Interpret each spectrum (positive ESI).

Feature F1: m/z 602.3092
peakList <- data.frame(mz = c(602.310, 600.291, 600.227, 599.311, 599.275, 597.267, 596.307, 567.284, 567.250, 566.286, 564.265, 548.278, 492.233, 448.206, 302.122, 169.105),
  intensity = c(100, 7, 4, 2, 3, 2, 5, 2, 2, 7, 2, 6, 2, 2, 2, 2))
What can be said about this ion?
The ion is best explained as C33H38F2N7O2+. It comes off at 296 s.
Assigned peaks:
- 169.105 = C7H15F2O2+
- 302.122 = C15H14F2N5+
- 492.233 = C26H28F2N7O+
- 548.278 = C31H36F2N5O2+ (C2H2N2 lost)
- 566.286 = C33H34F2N7+ (2 H2O lost)
- 567.284 = C33H36FN6O2+ (H2FN lost)
- 602.310 = precursor

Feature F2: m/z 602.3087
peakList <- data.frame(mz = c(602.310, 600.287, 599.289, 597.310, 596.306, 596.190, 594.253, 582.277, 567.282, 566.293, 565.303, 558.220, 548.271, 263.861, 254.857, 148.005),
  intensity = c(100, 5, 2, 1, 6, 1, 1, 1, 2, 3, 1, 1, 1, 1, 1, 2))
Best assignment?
No confident match or formula. It comes off at 297 s.

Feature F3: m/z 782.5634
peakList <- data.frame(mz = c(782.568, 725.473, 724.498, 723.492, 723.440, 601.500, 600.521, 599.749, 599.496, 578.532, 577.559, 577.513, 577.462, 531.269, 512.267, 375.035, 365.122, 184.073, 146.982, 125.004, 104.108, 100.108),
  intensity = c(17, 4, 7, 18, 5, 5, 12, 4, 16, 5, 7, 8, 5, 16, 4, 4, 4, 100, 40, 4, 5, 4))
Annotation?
Ion formula C42H82NNaO8P+; adduct and structure open. Class: Glycerophospholipids. It comes off at 427 s.
Assigned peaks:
- 104.108 = C5H14NO+
- 146.982 = C2H5NaO4P+
- 577.559 = C38H73O3+
- 723.492 = C39H73NaO8P+ (C3H9N lost)
- 782.568 = precursor

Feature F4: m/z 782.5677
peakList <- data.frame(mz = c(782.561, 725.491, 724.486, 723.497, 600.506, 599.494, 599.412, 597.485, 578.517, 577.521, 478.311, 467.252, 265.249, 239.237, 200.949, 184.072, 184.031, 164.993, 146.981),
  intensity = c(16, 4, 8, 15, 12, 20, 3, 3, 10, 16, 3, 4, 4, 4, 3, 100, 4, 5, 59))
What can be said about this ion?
Ion formula C42H82NNaO8P+; adduct and structure open. Class: Glycerophospholipids. It comes off at 488 s.
Assigned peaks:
- 146.981 = C2H5NaO4P+
- 164.993 = C2H7NaO5P+
- 265.249 = C16H34NaO+
- 467.252 = C23H41NaO6P+
- 578.517 = C36H68NO4+
- 723.497 = C39H73NaO8P+ (C3H9N lost)
- 724.486 = C38H72NNaO8P+ (C4H10 lost)
- 782.561 = precursor

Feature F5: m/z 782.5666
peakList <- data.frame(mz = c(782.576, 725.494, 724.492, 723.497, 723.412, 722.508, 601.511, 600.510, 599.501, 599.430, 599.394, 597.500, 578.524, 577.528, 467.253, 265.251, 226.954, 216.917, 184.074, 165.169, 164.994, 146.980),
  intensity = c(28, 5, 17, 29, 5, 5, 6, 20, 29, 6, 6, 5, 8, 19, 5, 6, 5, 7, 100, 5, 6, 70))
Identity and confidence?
Ion formula C42H82NNaO8P+; adduct and structure open. Class: Glycerophospholipids. It comes off at 521 s.
Assigned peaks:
- 146.980 = C2H5NaO4P+
- 467.253 = C23H41NaO6P+
- 722.508 = C39H74NNaO7P+ (C3H8O lost)
- 723.497 = C39H73NaO8P+ (C3H9N lost)
- 724.492 = C38H72NNaO8P+ (C4H10 lost)

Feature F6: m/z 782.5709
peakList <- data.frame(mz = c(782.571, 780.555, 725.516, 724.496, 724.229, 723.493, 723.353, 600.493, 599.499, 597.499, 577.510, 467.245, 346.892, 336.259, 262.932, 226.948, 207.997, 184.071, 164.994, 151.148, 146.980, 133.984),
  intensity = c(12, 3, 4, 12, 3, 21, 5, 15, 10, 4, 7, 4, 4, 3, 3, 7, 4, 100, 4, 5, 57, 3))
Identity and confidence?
Ion formula C42H82NNaO8P+; adduct and structure open. Class: Glycerophospholipids. It comes off at 432 s.
Assigned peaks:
- 151.148 = C11H19+
- 723.493 = C39H73NaO8P+ (C3H9N lost)
- 782.571 = precursor

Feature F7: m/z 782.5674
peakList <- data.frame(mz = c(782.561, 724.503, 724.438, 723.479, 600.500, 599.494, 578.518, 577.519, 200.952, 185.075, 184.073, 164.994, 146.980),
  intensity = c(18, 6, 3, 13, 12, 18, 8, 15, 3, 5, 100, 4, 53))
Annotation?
Ion formula C42H82NNaO8P+; adduct and structure open. Class: Glycerophospholipids. It comes off at 490 s.

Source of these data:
Source given for the study: animalia
Mass spectrometer: maXis
Preparation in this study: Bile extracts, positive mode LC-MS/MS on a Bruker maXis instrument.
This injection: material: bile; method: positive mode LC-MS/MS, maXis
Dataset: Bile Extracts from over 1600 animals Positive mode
Keywords: Bile Acids, Animals, Bile Salts
Repository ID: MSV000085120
